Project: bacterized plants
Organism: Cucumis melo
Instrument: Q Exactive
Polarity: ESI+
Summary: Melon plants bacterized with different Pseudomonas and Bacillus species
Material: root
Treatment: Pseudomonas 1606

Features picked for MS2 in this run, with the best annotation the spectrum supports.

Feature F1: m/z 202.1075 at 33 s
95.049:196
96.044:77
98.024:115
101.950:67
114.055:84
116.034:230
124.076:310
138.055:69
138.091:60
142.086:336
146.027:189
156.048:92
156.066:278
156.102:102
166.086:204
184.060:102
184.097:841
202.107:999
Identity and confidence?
The ion is C9H16NO4+. (p = 1.00).
Peak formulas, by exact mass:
  m/z 95.049 C6H7O+
  m/z 96.044 C5H6NO+
  m/z 98.024 C4H4NO2+
  m/z 114.055 C5H8NO2+ (loss of C4H8O2)
  m/z 116.034 C4H6NO3+ (loss of C5H10O)
  m/z 124.076 C7H10NO+ (loss of C2H6O3)
  m/z 138.055 C7H8NO2+ (loss of C2H8O2)
  m/z 138.091 C8H12NO+ (loss of CH2O2 + H2O)
  m/z 142.086 C7H12NO2+ (loss of C2H4O2)
  m/z 156.066 C7H10NO3+ (loss of C2H6O)
  m/z 156.102 C8H14NO2+ (loss of CH2O2)
  m/z 166.086 C9H12NO2+ (loss of 2 H2O)
  m/z 184.097 C9H14NO3+ (loss of H2O)
  m/z 202.107 C9H16NO4+ (precursor)

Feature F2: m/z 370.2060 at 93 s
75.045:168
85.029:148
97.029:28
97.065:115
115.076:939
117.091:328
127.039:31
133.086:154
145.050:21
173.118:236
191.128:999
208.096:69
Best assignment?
Ion C15H32NO9+, likely [M+NH4]+ of C15H28O9; structure open. (p = 0.94).
Peak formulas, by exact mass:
  m/z 75.045 C3H7O2+
  m/z 85.029 C4H5O2+
  m/z 97.065 C6H9O+
  m/z 115.076 C6H11O2+
  m/z 117.091 C6H13O2+
  m/z 133.086 C6H13O3+
  m/z 173.118 C9H17O3+
  m/z 191.128 C9H19O4+

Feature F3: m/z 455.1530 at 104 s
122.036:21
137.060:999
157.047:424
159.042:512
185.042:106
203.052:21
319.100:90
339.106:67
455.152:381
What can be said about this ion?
Ion C19H28NaO11+, likely [M+Na]+ of C19H28O11; structure open. (p = 0.99).
Peak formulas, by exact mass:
  m/z 137.060 C8H9O2+
  m/z 157.047 C5H10NaO4+
  m/z 159.042 C8H8NaO2+
  m/z 185.042 C6H10NaO5+
  m/z 319.100 C11H20NaO9+
  m/z 339.106 C14H20NaO8+
  m/z 455.152 C19H28NaO11+ (precursor)

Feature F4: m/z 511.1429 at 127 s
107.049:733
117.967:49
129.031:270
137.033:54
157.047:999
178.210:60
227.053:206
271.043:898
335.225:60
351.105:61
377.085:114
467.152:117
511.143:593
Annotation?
Ion C21H28NaO13+, likely [M+Na]+ of C21H28O13; structure open. Likely class: Organooxygen compounds. (p = 0.98).
Peak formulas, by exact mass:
  m/z 107.049 C7H7O+
  m/z 129.031 C7H6NaO+
  m/z 157.047 C5H10NaO4+
  m/z 227.053 C8H12NaO6+
  m/z 271.043 C9H12NaO8+
  m/z 351.105 C15H20NaO8+
  m/z 377.085 C16H18NaO9+
  m/z 467.152 C20H28NaO11+ (loss of CO2)
  m/z 511.143 C21H28NaO13+ (precursor)

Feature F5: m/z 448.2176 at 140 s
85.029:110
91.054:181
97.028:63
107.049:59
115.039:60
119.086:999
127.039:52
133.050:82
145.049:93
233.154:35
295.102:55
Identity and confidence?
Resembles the [M+NH4]+ spectrum of Rosarin (OCC1OC(OCC2OC(OCC=Cc3ccccc3)C(O)C(O)C2O)C(O)C1O, m/z 446.2021); the precursor differs by +H2. Formula C20H30O10, [M+NH4]+. The scaffold is a hypothesis.
Peak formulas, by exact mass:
  m/z 85.029 C4H5O2+
  m/z 91.054 C7H7+
  m/z 97.028 C5H5O2+
  m/z 119.086 C9H11+
  m/z 127.039 C6H7O3+
  m/z 133.050 C5H9O4+
  m/z 145.049 C6H9O4+

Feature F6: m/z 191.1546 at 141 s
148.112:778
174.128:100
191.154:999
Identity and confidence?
Ion C12H19N2+, likely [M+H]+ of C12H18N2; structure open. (p = 0.96).
Peak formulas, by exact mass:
  m/z 148.112 C10H14N+ (loss of C2H5N)
  m/z 174.128 C12H16N+ (loss of NH3)
  m/z 191.154 C12H19N2+ (precursor)

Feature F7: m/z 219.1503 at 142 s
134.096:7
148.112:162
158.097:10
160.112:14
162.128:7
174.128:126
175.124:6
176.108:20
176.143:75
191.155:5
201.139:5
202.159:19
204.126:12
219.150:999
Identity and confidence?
Ion C13H19N2O+, likely [M+H]+ of C13H18N2O; structure open. (p = 0.71).
Peak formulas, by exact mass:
  m/z 134.096 C9H12N+ (loss of C4H7NO)
  m/z 148.112 C10H14N+ (loss of C3H5NO)
  m/z 158.097 C11H12N+ (loss of C2H7NO)
  m/z 160.112 C11H14N+ (loss of C2H5NO)
  m/z 162.128 C11H16N+ (loss of C2H3NO)
  m/z 174.128 C12H16N+ (loss of CH3NO)
  m/z 176.108 C11H14NO+ (loss of C2H5N)
  m/z 176.143 C12H18N+ (loss of HNCO)
  m/z 219.150 C13H19N2O+ (precursor)

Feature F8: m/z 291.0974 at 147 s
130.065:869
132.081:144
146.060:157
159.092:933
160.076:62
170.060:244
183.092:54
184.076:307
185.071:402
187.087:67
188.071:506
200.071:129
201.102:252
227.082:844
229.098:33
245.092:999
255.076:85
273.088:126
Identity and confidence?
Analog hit: 3-hydroxypropionyl tryptophan | O=C(CCO)NC(Cc1c[nH]c2ccccc12)C(=O)O | [M+H]+ | delta +13.9793 | +O -H2. Likely C14H14N2O5, observed as [M+H]+. Treat the relationship as a lead only.
Peak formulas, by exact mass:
  m/z 130.065 C9H8N+
  m/z 132.081 C9H10N+
  m/z 146.060 C9H8NO+
  m/z 159.092 C10H11N2+
  m/z 160.076 C10H10NO+
  m/z 170.060 C11H8NO+
  m/z 184.076 C12H10NO+
  m/z 187.087 C11H11N2O+
  m/z 188.071 C11H10NO2+
  m/z 227.082 C13H11N2O2+ (loss of CH2O2 + H2O)
  m/z 245.092 C13H13N2O3+ (loss of CH2O2)
  m/z 255.076 C14H11N2O3+ (loss of 2 H2O)
  m/z 273.088 C14H13N2O4+ (loss of H2O)

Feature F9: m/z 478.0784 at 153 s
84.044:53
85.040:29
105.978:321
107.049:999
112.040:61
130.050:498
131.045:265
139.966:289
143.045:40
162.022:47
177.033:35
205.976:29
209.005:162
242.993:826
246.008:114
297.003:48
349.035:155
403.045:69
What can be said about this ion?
Ion C17H24N3O7S3+, likely [M+H]+ of C17H23N3O7S3; structure open. Likely class: Carboxylic acids and derivatives. (p = 0.90).
Chance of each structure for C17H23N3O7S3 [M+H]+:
  NC(CCC(=O)NC(CSSSCc1ccc(O)cc1)C(=O)NCC(=O)O)C(=O)O (in silico) (0.11)
  other (0.89)
Peak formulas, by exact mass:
  m/z 84.044 C4H6NO+
  m/z 107.049 C7H7O+
  m/z 112.040 C5H6NO2+
  m/z 130.050 C5H8NO3+
  m/z 131.045 C4H7N2O3+
  m/z 139.966 CH2NO5S+
  m/z 143.045 C5H7N2O3+
  m/z 162.022 C5H8NO3S+
  m/z 246.008 C8H8NO6S+
  m/z 349.035 C12H17N2O4S3+
  m/z 403.045 C15H19N2O5S3+ (loss of C2H5NO2)

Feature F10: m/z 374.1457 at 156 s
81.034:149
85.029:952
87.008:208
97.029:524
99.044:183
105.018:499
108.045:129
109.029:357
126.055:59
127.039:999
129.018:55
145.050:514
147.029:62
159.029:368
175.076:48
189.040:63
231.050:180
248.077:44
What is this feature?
Ion C16H24NO9+, likely [M+NH4]+ of C16H20O9; structure open. (p = 0.99).
Peak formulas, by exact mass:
  m/z 81.034 C5H5O+
  m/z 85.029 C4H5O2+
  m/z 87.008 C3H3O3+
  m/z 97.029 C5H5O2+
  m/z 99.044 C5H7O2+
  m/z 105.018 C3H5O4+
  m/z 109.029 C6H5O2+
  m/z 127.039 C6H7O3+
  m/z 129.018 C5H5O4+
  m/z 145.050 C6H9O4+
  m/z 147.029 C5H7O5+
  m/z 159.029 C6H7O5+
  m/z 175.076 C11H11O2+
  m/z 189.040 C7H9O6+
  m/z 231.050 C9H11O7+
  m/z 248.077 C9H14NO7+

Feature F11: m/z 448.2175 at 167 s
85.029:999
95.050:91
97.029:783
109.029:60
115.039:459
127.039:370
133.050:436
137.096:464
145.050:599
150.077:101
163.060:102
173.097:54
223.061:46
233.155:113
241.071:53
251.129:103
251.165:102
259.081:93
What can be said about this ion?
Ion C20H34NO10+, likely [M+NH4]+ of C20H30O10; structure open. (p = 0.97).
Peak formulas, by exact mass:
  m/z 85.029 C4H5O2+
  m/z 95.050 C6H7O+
  m/z 97.029 C5H5O2+
  m/z 109.029 C6H5O2+
  m/z 115.039 C5H7O3+
  m/z 127.039 C6H7O3+
  m/z 133.050 C5H9O4+
  m/z 137.096 C9H13O+
  m/z 145.050 C6H9O4+
  m/z 150.077 C5H12NO4+
  m/z 163.060 C6H11O5+
  m/z 173.097 C12H13O+
  m/z 223.061 C11H11O5+
  m/z 233.155 C15H21O2+
  m/z 241.071 C11H13O6+
  m/z 251.129 C14H19O4+
  m/z 251.165 C15H23O3+
  m/z 259.081 C11H15O7+

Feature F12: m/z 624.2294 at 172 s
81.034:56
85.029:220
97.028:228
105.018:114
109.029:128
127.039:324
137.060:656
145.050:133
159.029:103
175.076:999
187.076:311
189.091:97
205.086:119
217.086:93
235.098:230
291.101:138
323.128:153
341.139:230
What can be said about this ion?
Ion C29H38NO14+, likely [M+NH4]+ of C29H34O14; structure open. Likely class: Lignan glycosides. (p = 1.00).
Chance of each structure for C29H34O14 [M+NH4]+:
  COc1cc(C2OCC3C(c4ccc(OC5OC(COC(=O)CC(=O)O)C(O)C(O)C5O)c(OC)c4)OCC23)ccc1O (in silico) (0.15)
  other (0.85)
Peak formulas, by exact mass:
  m/z 81.034 C5H5O+
  m/z 85.029 C4H5O2+
  m/z 97.028 C5H5O2+
  m/z 105.018 C3H5O4+
  m/z 109.029 C6H5O2+
  m/z 127.039 C6H7O3+
  m/z 137.060 C8H9O2+
  m/z 145.050 C6H9O4+
  m/z 159.029 C6H7O5+
  m/z 175.076 C11H11O2+
  m/z 187.076 C12H11O2+
  m/z 189.091 C12H13O2+
  m/z 205.086 C12H13O3+
  m/z 217.086 C13H13O3+
  m/z 235.098 C13H15O4+
  m/z 291.101 C19H15O3+
  m/z 323.128 C20H19O4+
  m/z 341.139 C20H21O5+
